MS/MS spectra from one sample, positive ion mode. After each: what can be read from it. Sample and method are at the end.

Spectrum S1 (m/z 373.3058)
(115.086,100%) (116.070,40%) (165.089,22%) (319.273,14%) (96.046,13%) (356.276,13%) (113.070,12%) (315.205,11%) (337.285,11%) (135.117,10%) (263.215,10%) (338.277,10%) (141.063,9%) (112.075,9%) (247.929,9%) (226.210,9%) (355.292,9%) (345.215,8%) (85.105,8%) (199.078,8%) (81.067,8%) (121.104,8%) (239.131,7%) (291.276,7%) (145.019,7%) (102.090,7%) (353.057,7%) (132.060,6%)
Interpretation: Likely formula C20H40N2O4 ([M+H]+, ion C20H41N2O4+). It comes off at 323 s.
Fragment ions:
- 96.046 = C5H6NO+
- 102.090 = C5H12NO+
- 112.075 = C6H10NO+
- 113.070 = C5H9N2O+
- 115.086 = C5H11N2O+
- 116.070 = C5H10NO2+
- 135.117 = C10H15+
- 165.089 = C5H13N2O4+
- 319.273 = C20H35N2O+
- 337.285 = C20H37N2O2+
- 355.292 = C20H39N2O3+
- 356.276 = C20H38NO4+

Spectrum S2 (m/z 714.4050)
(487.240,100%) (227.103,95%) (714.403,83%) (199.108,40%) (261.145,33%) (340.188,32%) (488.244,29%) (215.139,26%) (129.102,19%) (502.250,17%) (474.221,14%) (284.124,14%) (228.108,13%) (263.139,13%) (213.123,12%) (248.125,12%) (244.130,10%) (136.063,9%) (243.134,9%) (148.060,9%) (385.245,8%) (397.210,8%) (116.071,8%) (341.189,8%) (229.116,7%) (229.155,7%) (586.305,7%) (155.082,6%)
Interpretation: Likely formula C32H55N7O11 ([M+H]+, ion C32H56N7O11+). It comes off at 174 s.
Fragment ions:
- 116.071 = C5H10NO2+
- 129.102 = C6H13N2O+
- 155.082 = C7H11N2O2+
- 199.108 = C9H15N2O3+
- 213.123 = C10H17N2O3+
- 215.139 = C10H19N2O3+
- 229.155 = C11H21N2O3+
- 263.139 = C14H19N2O3+
- 586.305 = C26H44N5O10+
- 714.403 = C32H56N7O11+ (precursor)

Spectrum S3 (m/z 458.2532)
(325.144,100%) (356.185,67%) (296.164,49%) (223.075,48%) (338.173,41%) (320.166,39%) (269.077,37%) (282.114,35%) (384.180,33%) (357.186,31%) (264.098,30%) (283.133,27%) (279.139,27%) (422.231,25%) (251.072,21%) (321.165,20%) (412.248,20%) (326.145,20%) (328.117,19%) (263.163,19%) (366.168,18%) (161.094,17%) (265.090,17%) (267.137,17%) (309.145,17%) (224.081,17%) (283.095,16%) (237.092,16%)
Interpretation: Likely formula C26H35NO6 ([M+H]+, ion C26H36NO6+). It comes off at 280 s.
Fragment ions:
- 161.094 = C11H13O+
- 223.075 = C15H11O2+
- 237.092 = C16H13O2+
- 251.072 = C16H11O3+
- 263.163 = C16H23O3+
- 267.137 = C18H19O2+
- 279.139 = C19H19O2+
- 282.114 = C17H16NO3+
- 283.095 = C17H15O4+
- 283.133 = C18H19O3+
- 296.164 = C19H22NO2+
- 309.145 = C20H21O3+
- 325.144 = C20H21O4+
- 328.117 = C18H18NO5+
- 356.185 = C21H26NO4+
- 384.180 = C22H26NO5+
- 412.248 = C25H34NO4+
- 422.231 = C26H32NO4+

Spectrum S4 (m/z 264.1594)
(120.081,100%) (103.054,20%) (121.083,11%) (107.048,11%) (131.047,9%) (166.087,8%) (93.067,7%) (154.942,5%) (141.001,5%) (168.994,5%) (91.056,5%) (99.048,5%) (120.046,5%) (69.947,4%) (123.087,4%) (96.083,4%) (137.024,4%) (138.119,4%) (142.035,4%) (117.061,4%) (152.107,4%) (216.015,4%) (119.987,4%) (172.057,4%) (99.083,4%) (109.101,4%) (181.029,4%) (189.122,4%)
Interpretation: Likely formula C15H21NO3 ([M+H]+, ion C15H22NO3+). It comes off at 299 s.
Candidates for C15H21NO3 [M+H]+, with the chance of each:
- Phe-C6:0, CCCCCC(=O)NC(Cc1ccccc1)C(=O)O: 40%
- 2-(4-methylpentanoylamino)-3-phenylpropanoic acid, CC(C)CCC(=O)NC(Cc1ccccc1)C(=O)O: 22%
- none of these: 38%
Fragment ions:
- 91.056 = C7H7+
- 103.054 = C8H7+
- 107.048 = C7H7O+
- 109.101 = C8H13+
- 120.046 = C7H6NO+
- 120.081 = C8H10N+
- 131.047 = C9H7O+
- 137.024 = C7H5O3+
- 152.107 = C9H14NO+
- 166.087 = C9H12NO2+

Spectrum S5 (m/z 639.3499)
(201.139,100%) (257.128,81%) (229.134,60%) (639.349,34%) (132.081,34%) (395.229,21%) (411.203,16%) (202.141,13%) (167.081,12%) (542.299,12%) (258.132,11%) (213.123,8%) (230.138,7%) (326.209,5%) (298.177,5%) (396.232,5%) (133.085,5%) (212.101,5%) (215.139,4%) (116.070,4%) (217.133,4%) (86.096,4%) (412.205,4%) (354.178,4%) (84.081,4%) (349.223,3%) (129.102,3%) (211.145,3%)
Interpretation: Likely formula C33H46N6O7 ([M+H]+, ion C33H47N6O7+). It comes off at 232 s.
Fragment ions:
- 86.096 = C5H12N+
- 116.070 = C5H10NO2+
- 132.081 = C9H10N+
- 167.081 = C8H11N2O2+
- 201.139 = C13H17N2+
- 213.123 = C10H17N2O3+
- 215.139 = C10H19N2O3+
- 217.133 = C13H17N2O+
- 229.134 = C14H17N2O+
- 257.128 = C15H17N2O2+
- 542.299 = C28H40N5O6+
- 639.349 = C33H47N6O7+ (precursor)

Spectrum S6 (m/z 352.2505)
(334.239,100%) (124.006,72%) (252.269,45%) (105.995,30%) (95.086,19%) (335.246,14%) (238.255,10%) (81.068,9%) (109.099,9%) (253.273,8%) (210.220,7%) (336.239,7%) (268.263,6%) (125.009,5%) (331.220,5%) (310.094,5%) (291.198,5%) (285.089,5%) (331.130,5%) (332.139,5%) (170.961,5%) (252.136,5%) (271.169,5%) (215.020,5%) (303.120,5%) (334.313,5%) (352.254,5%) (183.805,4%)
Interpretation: Likely formula C17H37NO4S ([M+H]+, ion C17H38NO4S+). It comes off at 363 s.
Candidates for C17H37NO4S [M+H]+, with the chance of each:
- Capnine, CC(C)CCCCCCCCCCCC(O)C(N)CS(=O)(=O)O: 30%
- CCCCCCCCCCCCCCC(O)C(N)CS(=O)(=O)O (in silico): 8%
- none of these: 62%
Fragment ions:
- 81.068 = C6H9+
- 95.086 = C7H11+
- 105.995 = C2H4NO2S+
- 124.006 = C2H6NO3S+
- 210.220 = C14H28N+
- 238.255 = C16H32N+
- 252.269 = C17H34N+
- 268.263 = C17H34NO+
- 291.198 = C15H31O3S+
- 334.239 = C17H36NO3S+
- 352.254 = C17H38NO4S+ (precursor)

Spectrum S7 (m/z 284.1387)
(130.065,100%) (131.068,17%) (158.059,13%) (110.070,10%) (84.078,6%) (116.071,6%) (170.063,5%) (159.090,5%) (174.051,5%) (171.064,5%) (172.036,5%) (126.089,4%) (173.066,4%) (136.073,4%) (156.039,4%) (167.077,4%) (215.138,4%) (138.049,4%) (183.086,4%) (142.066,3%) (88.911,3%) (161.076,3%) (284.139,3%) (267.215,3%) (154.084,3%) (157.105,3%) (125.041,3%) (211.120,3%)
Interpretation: Likely formula C16H17N3O2 ([M+H]+, ion C16H18N3O2+). It comes off at 214 s.
Candidates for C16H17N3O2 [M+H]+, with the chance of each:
- cyclo(L-Trp-L-Pro), O=C1NC(Cc2c[nH]c3ccccc23)C(=O)N2CCCC12: 32%
- none of these: 68%
Fragment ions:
- 110.070 = C5H8N3+
- 116.071 = C5H10NO2+
- 130.065 = C9H8N+
- 158.059 = C10H8NO+
- 159.090 = C10H11N2+
- 284.139 = C16H18N3O2+ (precursor)

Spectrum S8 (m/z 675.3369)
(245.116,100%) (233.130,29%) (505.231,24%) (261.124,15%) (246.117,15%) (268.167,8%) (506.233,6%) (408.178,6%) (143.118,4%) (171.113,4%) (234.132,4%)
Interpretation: Likely formula C32H46N6O10 ([M+H]+, ion C32H47N6O10+). It comes off at 177 s.
Fragment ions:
- 233.130 = C13H17N2O2+
- 261.124 = C14H17N2O3+
- 268.167 = C13H22N3O3+

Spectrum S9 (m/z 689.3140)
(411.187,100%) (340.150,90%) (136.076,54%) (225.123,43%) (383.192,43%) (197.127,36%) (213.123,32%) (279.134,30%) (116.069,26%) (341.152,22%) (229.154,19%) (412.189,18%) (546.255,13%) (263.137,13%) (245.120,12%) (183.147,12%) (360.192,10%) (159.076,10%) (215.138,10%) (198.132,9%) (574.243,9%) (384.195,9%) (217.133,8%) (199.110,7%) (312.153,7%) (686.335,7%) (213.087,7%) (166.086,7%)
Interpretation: Likely formula C32H44N6O11 ([M+H]+, ion C32H45N6O11+). It comes off at 215 s.
Fragment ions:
- 136.076 = C8H10NO+
- 159.076 = C6H11N2O3+
- 166.086 = C9H12NO2+
- 213.123 = C10H17N2O3+
- 217.133 = C13H17N2O+
- 225.123 = C11H17N2O3+
- 229.154 = C11H21N2O3+
- 574.243 = C28H36N3O10+

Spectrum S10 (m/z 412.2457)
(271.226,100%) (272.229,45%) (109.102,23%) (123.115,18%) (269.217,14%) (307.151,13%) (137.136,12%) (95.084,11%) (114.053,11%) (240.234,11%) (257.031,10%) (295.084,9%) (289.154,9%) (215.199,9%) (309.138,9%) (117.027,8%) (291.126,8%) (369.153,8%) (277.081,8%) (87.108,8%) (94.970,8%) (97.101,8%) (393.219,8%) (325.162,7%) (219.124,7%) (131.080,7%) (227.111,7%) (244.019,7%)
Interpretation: The ion is C18H39NO7P+. Likely class: Glycerophospholipids. It comes off at 331 s.
Fragment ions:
- 95.084 = C7H11+
- 97.101 = C7H13+
- 109.102 = C8H13+
- 215.199 = C13H27O2+
- 240.234 = C15H30NO+
- 271.226 = C16H31O3+

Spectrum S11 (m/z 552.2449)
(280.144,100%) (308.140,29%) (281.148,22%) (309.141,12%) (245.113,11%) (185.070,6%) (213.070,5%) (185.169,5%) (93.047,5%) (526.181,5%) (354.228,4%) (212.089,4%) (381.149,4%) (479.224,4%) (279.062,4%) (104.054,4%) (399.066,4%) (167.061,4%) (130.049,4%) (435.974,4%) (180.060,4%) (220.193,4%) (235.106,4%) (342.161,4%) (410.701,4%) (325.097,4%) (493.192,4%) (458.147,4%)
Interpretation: No annotation. It comes off at 324 s.

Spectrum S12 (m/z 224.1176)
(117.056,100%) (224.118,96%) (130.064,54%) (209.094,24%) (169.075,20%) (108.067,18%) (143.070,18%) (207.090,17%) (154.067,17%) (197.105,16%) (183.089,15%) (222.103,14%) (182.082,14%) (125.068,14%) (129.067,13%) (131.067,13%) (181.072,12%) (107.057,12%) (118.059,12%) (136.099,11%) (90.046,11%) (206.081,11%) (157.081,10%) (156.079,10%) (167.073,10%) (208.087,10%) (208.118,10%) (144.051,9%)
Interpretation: Best ion formula, uncertain: C14H14N3+. It comes off at 275 s.
Fragment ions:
- 130.064 = C9H8N+
- 154.067 = C11H8N+
- 169.075 = C11H9N2+
- 197.105 = C13H13N2+
- 207.090 = C14H11N2+
- 208.087 = C13H10N3+
- 224.118 = C14H14N3+ (precursor)

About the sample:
Source given for the study: environmental samples
Acquired on: maXis
Preparation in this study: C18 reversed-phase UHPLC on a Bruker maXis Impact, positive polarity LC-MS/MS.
Setting: cave
Material: bacterial isolate
Project: Cave Bacteria Metabolic Profiling
